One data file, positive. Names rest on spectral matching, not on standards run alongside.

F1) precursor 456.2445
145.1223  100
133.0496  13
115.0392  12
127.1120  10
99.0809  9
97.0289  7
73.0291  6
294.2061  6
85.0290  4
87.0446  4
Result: Likely formula C19H34O11 ([M+NH4]+, ion C19H38NO11+). (p = 0.99). RT = 273 s.
Fragment ions: 73.0291 C3H5O2+; 85.0290 C4H5O2+; 97.0289 C5H5O2+; 99.0809 C6H11O+; 115.0392 C5H7O3+; 127.1120 C8H15O+; 133.0496 C5H9O4+; 145.1223 C8H17O2+; 294.2061 C17H28NO3+
Possible structures for C19H34O11 [M+NH4]+ (probability): CCCCCC(=O)CCOC1OC(COC2OCC(O)(CO)C2O)C(O)C(O)C1O (in silico): 0.09; CCCCCC(=O)CCOC1OC(CO)C(O)C(O)C1OC1OCC(O)(CO)C1O (in silico): 0.03; other: 0.88

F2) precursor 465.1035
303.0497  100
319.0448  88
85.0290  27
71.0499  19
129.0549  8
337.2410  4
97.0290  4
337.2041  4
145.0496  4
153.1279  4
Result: Composition C21H21O12+; not identified further. (p = 1.00). RT = 274 s.
Fragment ions: 71.0499 C4H7O+; 85.0290 C4H5O2+; 129.0549 C6H9O3+; 303.0497 C15H11O7+; 319.0448 C15H11O8+

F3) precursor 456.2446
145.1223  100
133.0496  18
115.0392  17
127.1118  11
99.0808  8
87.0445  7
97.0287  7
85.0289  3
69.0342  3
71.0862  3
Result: Likely formula C19H34O11 ([M+NH4]+, ion C19H38NO11+). (p = 0.99). RT = 274 s.
Fragment ions: 87.0445 C4H7O2+; 97.0287 C5H5O2+; 99.0808 C6H11O+; 115.0392 C5H7O3+; 127.1118 C8H15O+; 133.0496 C5H9O4+; 145.1223 C8H17O2+
Possible structures for C19H34O11 [M+NH4]+ (probability): CCCCCC(=O)CCOC1OC(COC2OCC(O)(CO)C2O)C(O)C(O)C1O (in silico): 0.09; CCCCCC(=O)CCOC1OC(CO)C(O)C(O)C1OC1OCC(O)(CO)C1O (in silico): 0.03; other: 0.88

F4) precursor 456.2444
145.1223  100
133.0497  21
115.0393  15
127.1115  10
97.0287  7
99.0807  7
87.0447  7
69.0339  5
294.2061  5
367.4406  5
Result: Likely formula C19H34O11 ([M+NH4]+, ion C19H38NO11+). (p = 0.98). RT = 275 s.
Fragment ions: 69.0339 C4H5O+; 87.0447 C4H7O2+; 97.0287 C5H5O2+; 99.0807 C6H11O+; 115.0393 C5H7O3+; 127.1115 C8H15O+; 133.0497 C5H9O4+; 145.1223 C8H17O2+; 294.2061 C17H28NO3+
Possible structures for C19H34O11 [M+NH4]+ (probability): CCCCCC(=O)CCOC1OC(COC2OCC(O)(CO)C2O)C(O)C(O)C1O (in silico): 0.09; CCCCCC(=O)CCOC1OC(CO)C(O)C(O)C1OC1OCC(O)(CO)C1O (in silico): 0.03; other: 0.88

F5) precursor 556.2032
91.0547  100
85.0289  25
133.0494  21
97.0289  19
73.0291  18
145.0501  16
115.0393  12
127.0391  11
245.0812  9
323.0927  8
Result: Likely formula C25H30O13 ([M+NH4]+, ion C25H34NO13+). (p = 0.99). RT = 287 s.
Fragment ions: 73.0291 C3H5O2+; 85.0289 C4H5O2+; 91.0547 C7H7+; 97.0289 C5H5O2+; 115.0393 C5H7O3+; 127.0391 C6H7O3+; 133.0494 C5H9O4+; 145.0501 C6H9O4+; 245.0812 C14H13O4+
Possible structures for C25H30O13 [M+NH4]+ (probability): O=C(OCc1ccccc1)c1cc(O)ccc1OC1OC(COC2OCC(O)C(O)C2O)C(O)C(O)C1O (in silico): 0.08; O=C(OCc1ccccc1)c1c(O)cccc1OC1OC(COC2OCC(O)C(O)C2O)C(O)C(O)C1O (in silico): 0.05; O=C(OCc1ccccc1)c1ccc(OC2OC(COC3OCC(O)C(O)C3O)C(O)C(O)C2O)cc1O: 0.04; other: 0.83

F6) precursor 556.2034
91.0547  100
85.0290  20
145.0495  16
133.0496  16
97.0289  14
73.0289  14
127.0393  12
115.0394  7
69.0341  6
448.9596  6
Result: Likely formula C25H30O13 ([M+NH4]+, ion C25H34NO13+). (p = 0.99). RT = 288 s.
Fragment ions: 69.0341 C4H5O+; 73.0289 C3H5O2+; 85.0290 C4H5O2+; 91.0547 C7H7+; 97.0289 C5H5O2+; 115.0394 C5H7O3+; 127.0393 C6H7O3+; 133.0496 C5H9O4+; 145.0495 C6H9O4+
Possible structures for C25H30O13 [M+NH4]+ (probability): O=C(OCc1ccccc1)c1cc(O)ccc1OC1OC(COC2OCC(O)C(O)C2O)C(O)C(O)C1O (in silico): 0.08; O=C(OCc1ccccc1)c1c(O)cccc1OC1OC(COC2OCC(O)C(O)C2O)C(O)C(O)C1O (in silico): 0.05; O=C(OCc1ccccc1)c1ccc(OC2OC(COC3OCC(O)C(O)C3O)C(O)C(O)C2O)cc1O: 0.04; other: 0.83

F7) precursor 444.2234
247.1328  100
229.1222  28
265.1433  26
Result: Likely formula C21H30O9 ([M+NH4]+, ion C21H34NO9+). (p = 1.00). RT = 291 s.
Fragment ions: 229.1222 C15H17O2+; 247.1328 C15H19O3+; 265.1433 C15H21O4+

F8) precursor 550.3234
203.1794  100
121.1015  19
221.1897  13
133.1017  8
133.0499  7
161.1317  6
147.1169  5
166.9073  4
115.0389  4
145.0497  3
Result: Likely formula C26H44O11 ([M+NH4]+, ion C26H48NO11+). (p = 0.94). RT = 297 s.
Fragment ions: 121.1015 C9H13+; 133.0499 C5H9O4+; 133.1017 C10H13+; 147.1169 C11H15+; 161.1317 C12H17+; 203.1794 C15H23+; 221.1897 C15H25O+

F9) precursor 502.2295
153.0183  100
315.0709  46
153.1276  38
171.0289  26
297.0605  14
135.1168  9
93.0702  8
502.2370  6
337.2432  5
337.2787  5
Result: Likely formula C23H32O11 ([M+NH4]+, ion C23H36NO11+). (p = 1.00). RT = 298 s.
Fragment ions: 93.0702 C7H9+; 135.1168 C10H15+; 153.0183 C7H5O4+; 153.1276 C10H17O+; 171.0289 C7H7O5+; 297.0605 C13H13O8+; 315.0709 C13H15O9+
Possible structures for C23H32O11 [M+NH4]+ (probability): CC1(C)OC2(C)CCC1CC2OC1OC(COC(=O)c2cc(O)c(O)c(O)c2)C(O)C(O)C1O: 0.24; CC(C)(O)C1CC=C(COC2OC(COC(=O)c3cc(O)c(O)c(O)c3)C(O)C(O)C2O)CC1: 0.05; other: 0.71

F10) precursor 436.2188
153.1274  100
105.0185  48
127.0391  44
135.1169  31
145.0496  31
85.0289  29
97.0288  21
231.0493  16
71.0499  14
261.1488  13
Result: Likely formula C19H30O10 ([M+NH4]+, ion C19H34NO10+). (p = 0.99). RT = 298 s.
Fragment ions: 71.0499 C4H7O+; 85.0289 C4H5O2+; 97.0288 C5H5O2+; 105.0185 C3H5O4+; 127.0391 C6H7O3+; 135.1169 C10H15+; 145.0496 C6H9O4+; 153.1274 C10H17O+; 231.0493 C9H11O7+; 261.1488 C16H21O3+

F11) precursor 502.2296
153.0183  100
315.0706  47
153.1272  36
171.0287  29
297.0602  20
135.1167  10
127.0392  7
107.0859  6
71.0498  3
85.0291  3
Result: Likely formula C23H32O11 ([M+NH4]+, ion C23H36NO11+). Likely class: Benzene and substituted derivatives. (p = 1.00). RT = 298 s.
Fragment ions: 107.0859 C8H11+; 127.0392 C6H7O3+; 135.1167 C10H15+; 153.0183 C7H5O4+; 153.1272 C10H17O+; 171.0287 C7H7O5+; 297.0602 C13H13O8+; 315.0706 C13H15O9+
Possible structures for C23H32O11 [M+NH4]+ (probability): CC1(C)OC2(C)CCC1CC2OC1OC(COC(=O)c2cc(O)c(O)c(O)c2)C(O)C(O)C1O: 0.24; CC(C)(O)C1CC=C(COC2OC(COC(=O)c3cc(O)c(O)c(O)c3)C(O)C(O)C2O)CC1: 0.05; other: 0.71

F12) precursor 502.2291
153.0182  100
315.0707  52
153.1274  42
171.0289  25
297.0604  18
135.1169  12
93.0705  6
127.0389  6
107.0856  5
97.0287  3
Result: Likely formula C23H32O11 ([M+NH4]+, ion C23H36NO11+). (p = 1.00). RT = 299 s.
Fragment ions: 93.0705 C7H9+; 107.0856 C8H11+; 127.0389 C6H7O3+; 135.1169 C10H15+; 153.0182 C7H5O4+; 153.1274 C10H17O+; 171.0289 C7H7O5+; 297.0604 C13H13O8+; 315.0707 C13H15O9+
Possible structures for C23H32O11 [M+NH4]+ (probability): CC1(C)OC2(C)CCC1CC2OC1OC(COC(=O)c2cc(O)c(O)c(O)c2)C(O)C(O)C1O: 0.24; CC(C)(O)C1CC=C(COC2OC(COC(=O)c3cc(O)c(O)c(O)c3)C(O)C(O)C2O)CC1: 0.05; other: 0.71

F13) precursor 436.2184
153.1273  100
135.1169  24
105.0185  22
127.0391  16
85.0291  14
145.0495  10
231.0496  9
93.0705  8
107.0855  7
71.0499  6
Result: Likely formula C19H30O10 ([M+NH4]+, ion C19H34NO10+). (p = 0.98). RT = 300 s.
Fragment ions: 71.0499 C4H7O+; 85.0291 C4H5O2+; 93.0705 C7H9+; 105.0185 C3H5O4+; 107.0855 C8H11+; 127.0391 C6H7O3+; 135.1169 C10H15+; 145.0495 C6H9O4+; 153.1273 C10H17O+; 231.0496 C9H11O7+

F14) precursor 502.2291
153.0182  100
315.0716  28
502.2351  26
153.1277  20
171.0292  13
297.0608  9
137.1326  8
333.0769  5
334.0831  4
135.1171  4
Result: Likely formula C23H32O11 ([M+NH4]+, ion C23H36NO11+). Likely class: Benzene and substituted derivatives. (p = 0.97). RT = 300 s.
Fragment ions: 135.1171 C10H15+; 137.1326 C10H17+; 153.0182 C7H5O4+; 153.1277 C10H17O+; 171.0292 C7H7O5+; 297.0608 C13H13O8+; 315.0716 C13H15O9+
Possible structures for C23H32O11 [M+NH4]+ (probability): CC1(C)OC2(C)CCC1CC2OC1OC(COC(=O)c2cc(O)c(O)c(O)c2)C(O)C(O)C1O: 0.24; CC(C)(O)C1CC=C(COC2OC(COC(=O)c3cc(O)c(O)c(O)c3)C(O)C(O)C2O)CC1: 0.05; other: 0.71

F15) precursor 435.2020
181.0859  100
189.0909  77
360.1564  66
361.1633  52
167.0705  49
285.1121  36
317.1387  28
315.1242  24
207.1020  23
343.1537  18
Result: Composition C23H31O8+; not identified further. (p = 0.99). RT = 301 s.
Fragment ions: 167.0705 C9H11O3+; 181.0859 C10H13O3+; 189.0909 C12H13O2+; 207.1020 C12H15O3+; 285.1121 C17H17O4+; 315.1242 C18H19O5+; 317.1387 C18H21O5+; 343.1537 C20H23O5+ (loss of C3H8O3); 360.1564 C20H24O6+•

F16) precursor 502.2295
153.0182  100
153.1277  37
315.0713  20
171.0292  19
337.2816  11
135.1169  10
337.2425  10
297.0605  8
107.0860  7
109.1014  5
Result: Likely formula C23H32O11 ([M+NH4]+, ion C23H36NO11+). (p = 0.97). RT = 302 s.
Fragment ions: 107.0860 C8H11+; 109.1014 C8H13+; 135.1169 C10H15+; 153.0182 C7H5O4+; 153.1277 C10H17O+; 171.0292 C7H7O5+; 297.0605 C13H13O8+; 315.0713 C13H15O9+
Possible structures for C23H32O11 [M+NH4]+ (probability): CC1(C)OC2(C)CCC1CC2OC1OC(COC(=O)c2cc(O)c(O)c(O)c2)C(O)C(O)C1O: 0.24; CC(C)(O)C1CC=C(COC2OC(COC(=O)c3cc(O)c(O)c(O)c3)C(O)C(O)C2O)CC1: 0.05; other: 0.71

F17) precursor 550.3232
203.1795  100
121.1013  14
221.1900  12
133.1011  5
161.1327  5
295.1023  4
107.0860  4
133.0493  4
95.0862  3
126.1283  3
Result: Likely formula C26H44O11 ([M+NH4]+, ion C26H48NO11+). (p = 0.95). RT = 302 s.
Fragment ions: 121.1013 C9H13+; 133.1011 C10H13+; 161.1327 C12H17+; 203.1795 C15H23+; 221.1900 C15H25O+

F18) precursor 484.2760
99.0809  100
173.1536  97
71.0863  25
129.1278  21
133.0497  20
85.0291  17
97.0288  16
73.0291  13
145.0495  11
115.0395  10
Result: Likely formula C21H38O11 ([M+NH4]+, ion C21H42NO11+). (p = 0.97). RT = 303 s.
Fragment ions: 71.0863 C5H11+; 73.0291 C3H5O2+; 85.0291 C4H5O2+; 97.0288 C5H5O2+; 99.0809 C6H11O+; 115.0395 C5H7O3+; 129.1278 C8H17O+; 133.0497 C5H9O4+; 145.0495 C6H9O4+; 173.1536 C10H21O2+

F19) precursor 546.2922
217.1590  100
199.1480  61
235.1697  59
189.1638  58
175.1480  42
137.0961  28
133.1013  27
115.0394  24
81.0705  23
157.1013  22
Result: Likely formula C26H40O11 ([M+NH4]+, ion C26H44NO11+). (p = 0.94). RT = 305 s.
Fragment ions: 81.0705 C6H9+; 115.0394 C5H7O3+; 133.1013 C10H13+; 137.0961 C9H13O+; 157.1013 C12H13+; 175.1480 C13H19+; 189.1638 C14H21+; 199.1480 C15H19+; 217.1590 C15H21O+; 235.1697 C15H23O2+

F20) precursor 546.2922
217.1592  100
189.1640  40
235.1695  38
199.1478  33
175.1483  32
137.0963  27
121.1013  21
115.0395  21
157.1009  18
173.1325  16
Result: Likely formula C26H40O11 ([M+NH4]+, ion C26H44NO11+). (p = 0.81). RT = 306 s.
Fragment ions: 115.0395 C5H7O3+; 121.1013 C9H13+; 137.0963 C9H13O+; 157.1009 C12H13+; 173.1325 C13H17+; 175.1483 C13H19+; 189.1640 C14H21+; 199.1478 C15H19+; 217.1592 C15H21O+; 235.1695 C15H23O2+

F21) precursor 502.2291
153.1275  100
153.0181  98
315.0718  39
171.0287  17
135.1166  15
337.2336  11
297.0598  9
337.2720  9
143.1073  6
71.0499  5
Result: Likely formula C23H32O11 ([M+NH4]+, ion C23H36NO11+). (p = 0.98). RT = 307 s.
Fragment ions: 71.0499 C4H7O+; 135.1166 C10H15+; 143.1073 C8H15O2+; 153.0181 C7H5O4+; 153.1275 C10H17O+; 171.0287 C7H7O5+; 297.0598 C13H13O8+; 315.0718 C13H15O9+
Possible structures for C23H32O11 [M+NH4]+ (probability): CC1(C)OC2(C)CCC1CC2OC1OC(COC(=O)c2cc(O)c(O)c(O)c2)C(O)C(O)C1O: 0.24; CC(C)(O)C1CC=C(COC2OC(COC(=O)c3cc(O)c(O)c(O)c3)C(O)C(O)C2O)CC1: 0.05; other: 0.71

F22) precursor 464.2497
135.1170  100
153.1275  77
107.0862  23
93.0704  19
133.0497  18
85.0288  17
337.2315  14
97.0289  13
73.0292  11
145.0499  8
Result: Likely formula C21H34O10 ([M+NH4]+, ion C21H38NO10+). Likely class: Prenol lipids. (p = 0.97). RT = 308 s.
Fragment ions: 73.0292 C3H5O2+; 85.0288 C4H5O2+; 93.0704 C7H9+; 97.0289 C5H5O2+; 107.0862 C8H11+; 133.0497 C5H9O4+; 135.1170 C10H15+; 145.0499 C6H9O4+; 153.1275 C10H17O+

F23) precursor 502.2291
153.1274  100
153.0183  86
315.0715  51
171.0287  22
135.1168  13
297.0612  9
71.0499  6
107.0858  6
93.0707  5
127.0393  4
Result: Likely formula C23H32O11 ([M+NH4]+, ion C23H36NO11+). (p = 0.99). RT = 309 s.
Fragment ions: 71.0499 C4H7O+; 93.0707 C7H9+; 107.0858 C8H11+; 135.1168 C10H15+; 153.0183 C7H5O4+; 153.1274 C10H17O+; 171.0287 C7H7O5+; 297.0612 C13H13O8+; 315.0715 C13H15O9+
Possible structures for C23H32O11 [M+NH4]+ (probability): CC1(C)OC2(C)CCC1CC2OC1OC(COC(=O)c2cc(O)c(O)c(O)c2)C(O)C(O)C1O: 0.24; CC(C)(O)C1CC=C(COC2OC(COC(=O)c3cc(O)c(O)c(O)c3)C(O)C(O)C2O)CC1: 0.05; other: 0.71

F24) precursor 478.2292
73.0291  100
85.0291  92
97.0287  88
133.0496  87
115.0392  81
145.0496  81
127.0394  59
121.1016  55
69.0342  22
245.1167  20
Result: Likely formula C21H32O11 ([M+NH4]+, ion C21H36NO11+). (p = 0.96). RT = 311 s.
Fragment ions: 69.0342 C4H5O+; 73.0291 C3H5O2+; 85.0291 C4H5O2+; 97.0287 C5H5O2+; 115.0392 C5H7O3+; 121.1016 C9H13+; 127.0394 C6H7O3+; 133.0496 C5H9O4+; 145.0496 C6H9O4+; 245.1167 C15H17O3+
Possible structures for C21H32O11 [M+NH4]+ (probability): C=C(C)C1CC=C(C(=O)OC2OC(COC3OCC(O)C(O)C3O)C(O)C(O)C2O)CC1: 0.05; CC1(C)C2CC=C(C(=O)OC3OC(COC4OCC(O)C(O)C4O)C(O)C(O)C3O)C1C2: 0.05; other: 0.90

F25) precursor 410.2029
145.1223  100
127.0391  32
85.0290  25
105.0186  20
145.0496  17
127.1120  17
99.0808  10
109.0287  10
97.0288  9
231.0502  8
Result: Likely formula C17H28O10 ([M+NH4]+, ion C17H32NO10+). (p = 0.99). RT = 312 s.
Fragment ions: 85.0290 C4H5O2+; 97.0288 C5H5O2+; 99.0808 C6H11O+; 105.0186 C3H5O4+; 109.0287 C6H5O2+; 127.0391 C6H7O3+; 127.1120 C8H15O+; 145.0496 C6H9O4+; 145.1223 C8H17O2+
Possible structures for C17H28O10 [M+NH4]+ (probability): CCCCCC(=O)CCOC1OC(COC(=O)CC(=O)O)C(O)C(O)C1O (in silico): 0.21; other: 0.79

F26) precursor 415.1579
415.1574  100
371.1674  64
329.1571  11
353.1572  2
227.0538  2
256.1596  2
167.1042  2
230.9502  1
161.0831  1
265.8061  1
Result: Likely formula C17H28O10 ([M+Na]+, ion C17H28NaO10+). (p = 0.97). RT = 312 s.
Fragment ions: 329.1571 C14H26NaO7+ (loss of C3H2O3); 371.1674 C16H28NaO8+ (loss of CO2); 415.1574 precursor

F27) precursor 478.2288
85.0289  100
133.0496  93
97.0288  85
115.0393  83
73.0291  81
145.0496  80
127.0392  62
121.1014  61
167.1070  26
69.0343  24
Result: Likely formula C21H32O11 ([M+NH4]+, ion C21H36NO11+). (p = 0.93). RT = 315 s.
Fragment ions: 69.0343 C4H5O+; 73.0291 C3H5O2+; 85.0289 C4H5O2+; 97.0288 C5H5O2+; 115.0393 C5H7O3+; 121.1014 C9H13+; 127.0392 C6H7O3+; 133.0496 C5H9O4+; 145.0496 C6H9O4+; 167.1070 C10H15O2+

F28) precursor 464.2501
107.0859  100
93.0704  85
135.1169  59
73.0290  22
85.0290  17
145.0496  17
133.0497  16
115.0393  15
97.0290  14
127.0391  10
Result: [M+NH4]+ of C21H34O10; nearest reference CC1(C)C2CC=C(COC3OC(COC4OCC(O)(CO)C4O)C(O)C(O)C3O)C1C2, or a close isomer. Could also be [(1S,5R)-6,6-Dimethylbicyclo[3.1.1]hept-2-en-2-yl]methyl 6-O-alpha-L-arabinopyranosyl-beta-D-glucopyranoside (CC1(C)C2CC=C(COC3OC(COC4OCC(O)C(O)C4O)C(O)C(O)C3O)C1C2). RT = 318 s.
Fragment ions: 73.0290 C3H5O2+; 85.0290 C4H5O2+; 93.0704 C7H9+; 97.0290 C5H5O2+; 107.0859 C8H11+; 115.0393 C5H7O3+; 127.0391 C6H7O3+; 133.0497 C5H9O4+; 135.1169 C10H15+; 145.0496 C6H9O4+

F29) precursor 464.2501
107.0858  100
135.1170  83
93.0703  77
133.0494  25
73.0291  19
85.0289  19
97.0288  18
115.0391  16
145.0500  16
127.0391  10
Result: [M+NH4]+ of C21H34O10; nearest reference O1C(COC2OCC(O)(CO)C2O)C(O)C(O)C(O)C1OCC1=CCC2CC1C2(C)C, or a close isomer. Could also be [(1S,5R)-6,6-Dimethylbicyclo[3.1.1]hept-2-en-2-yl]methyl 6-O-alpha-L-arabinopyranosyl-beta-D-glucopyranoside (CC1(C)C2CC=C(COC3OC(COC4OCC(O)C(O)C4O)C(O)C(O)C3O)C1C2). RT = 318 s.
Fragment ions: 73.0291 C3H5O2+; 85.0289 C4H5O2+; 93.0703 C7H9+; 97.0288 C5H5O2+; 107.0858 C8H11+; 115.0391 C5H7O3+; 127.0391 C6H7O3+; 133.0494 C5H9O4+; 135.1170 C10H15+; 145.0500 C6H9O4+

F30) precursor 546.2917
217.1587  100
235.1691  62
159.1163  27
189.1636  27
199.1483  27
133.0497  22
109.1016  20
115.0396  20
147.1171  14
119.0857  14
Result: Likely formula C26H40O11 ([M+NH4]+, ion C26H44NO11+). Likely class: Prenol lipids. (p = 0.96). RT = 323 s.
Fragment ions: 109.1016 C8H13+; 115.0396 C5H7O3+; 119.0857 C9H11+; 133.0497 C5H9O4+; 147.1171 C11H15+; 159.1163 C12H15+; 189.1636 C14H21+; 199.1483 C15H19+; 217.1587 C15H21O+; 235.1691 C15H23O2+

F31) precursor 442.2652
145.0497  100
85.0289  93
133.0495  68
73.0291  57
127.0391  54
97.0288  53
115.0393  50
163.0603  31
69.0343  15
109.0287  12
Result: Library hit: 2-octoxy-6-[[(2S,3R,4S,5R)-3,4,5-trihydroxyoxan-2-yl]oxymethyl]oxane-3,4,5-triol; C19H36O10; [M+NH4]+; CCCCCCCCOC1OC(COC2OCC(O)C(O)C2O)C(O)C(O)C1O. Stereochemistry is not determined. RT = 328 s.
Fragment ions: 69.0343 C4H5O+; 73.0291 C3H5O2+; 85.0289 C4H5O2+; 97.0288 C5H5O2+; 109.0287 C6H5O2+; 115.0393 C5H7O3+; 127.0391 C6H7O3+; 133.0495 C5H9O4+; 145.0497 C6H9O4+; 163.0603 C6H11O5+

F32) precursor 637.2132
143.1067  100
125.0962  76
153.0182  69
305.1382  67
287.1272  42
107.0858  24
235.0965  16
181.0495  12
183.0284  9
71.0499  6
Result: Tentative composition C30H37O15+. (p = 0.77). RT = 330 s.
Fragment ions: 71.0499 C4H7O+; 107.0858 C8H11+; 125.0962 C8H13O+; 143.1067 C8H15O2+; 153.0182 C7H5O4+; 181.0495 C9H9O4+; 183.0284 C8H7O5+; 235.0965 C13H15O4+; 287.1272 C17H19O4+; 305.1382 C17H21O5+

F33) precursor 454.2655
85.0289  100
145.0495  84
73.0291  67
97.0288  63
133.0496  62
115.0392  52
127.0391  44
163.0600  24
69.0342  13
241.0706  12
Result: Likely formula C20H36O10 ([M+NH4]+, ion C20H40NO10+). (p = 0.96). RT = 332 s.
Fragment ions: 69.0342 C4H5O+; 73.0291 C3H5O2+; 85.0289 C4H5O2+; 97.0288 C5H5O2+; 115.0392 C5H7O3+; 127.0391 C6H7O3+; 133.0496 C5H9O4+; 145.0495 C6H9O4+; 163.0600 C6H11O5+; 241.0706 C11H13O6+

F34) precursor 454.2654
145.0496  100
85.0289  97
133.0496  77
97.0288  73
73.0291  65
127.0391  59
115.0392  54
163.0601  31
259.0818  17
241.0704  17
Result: Likely formula C20H36O10 ([M+NH4]+, ion C20H40NO10+). (p = 1.00). RT = 334 s.
Fragment ions: 73.0291 C3H5O2+; 85.0289 C4H5O2+; 97.0288 C5H5O2+; 115.0392 C5H7O3+; 127.0391 C6H7O3+; 133.0496 C5H9O4+; 145.0496 C6H9O4+; 163.0601 C6H11O5+; 241.0704 C11H13O6+

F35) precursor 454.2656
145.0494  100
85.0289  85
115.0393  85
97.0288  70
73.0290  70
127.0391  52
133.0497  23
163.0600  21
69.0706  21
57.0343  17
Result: Likely formula C20H36O10 ([M+NH4]+, ion C20H40NO10+). (p = 0.95). RT = 338 s.
Fragment ions: 57.0343 C3H5O+; 69.0706 C5H9+; 73.0290 C3H5O2+; 85.0289 C4H5O2+; 97.0288 C5H5O2+; 115.0393 C5H7O3+; 127.0391 C6H7O3+; 133.0497 C5H9O4+; 145.0494 C6H9O4+; 163.0600 C6H11O5+

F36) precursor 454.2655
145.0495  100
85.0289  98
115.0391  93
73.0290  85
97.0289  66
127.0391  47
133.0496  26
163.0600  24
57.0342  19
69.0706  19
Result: Likely formula C20H36O10 ([M+NH4]+, ion C20H40NO10+). (p = 0.99). RT = 338 s.
Fragment ions: 57.0342 C3H5O+; 69.0706 C5H9+; 73.0290 C3H5O2+; 85.0289 C4H5O2+; 97.0289 C5H5O2+; 115.0391 C5H7O3+; 127.0391 C6H7O3+; 133.0496 C5H9O4+; 145.0495 C6H9O4+; 163.0600 C6H11O5+

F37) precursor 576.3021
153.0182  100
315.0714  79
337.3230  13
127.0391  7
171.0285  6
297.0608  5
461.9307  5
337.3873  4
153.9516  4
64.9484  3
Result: Likely formula C27H42O12 ([M+NH4]+, ion C27H46NO12+). (p = 0.92). RT = 349 s.
Fragment ions: 127.0391 C6H7O3+; 153.0182 C7H5O4+; 171.0285 C7H7O5+; 297.0608 C13H13O8+; 315.0714 C13H15O9+

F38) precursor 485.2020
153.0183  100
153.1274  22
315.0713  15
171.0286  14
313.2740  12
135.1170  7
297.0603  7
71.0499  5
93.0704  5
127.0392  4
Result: Composition C23H33O11+; not identified further. (p = 1.00). RT = 367 s.
Fragment ions: 71.0499 C4H7O+; 93.0704 C7H9+; 127.0392 C6H7O3+; 135.1170 C10H15+; 153.0183 C7H5O4+; 153.1274 C10H17O+; 171.0286 C7H7O5+; 297.0603 C13H13O8+; 315.0713 C13H15O9+

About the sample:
Organism or sample type: Sarcococca ruscifolia
Mass spectrometer: Orbitrap Fusion
This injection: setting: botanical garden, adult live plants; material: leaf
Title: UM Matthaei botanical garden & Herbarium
Tags: Plant peptides
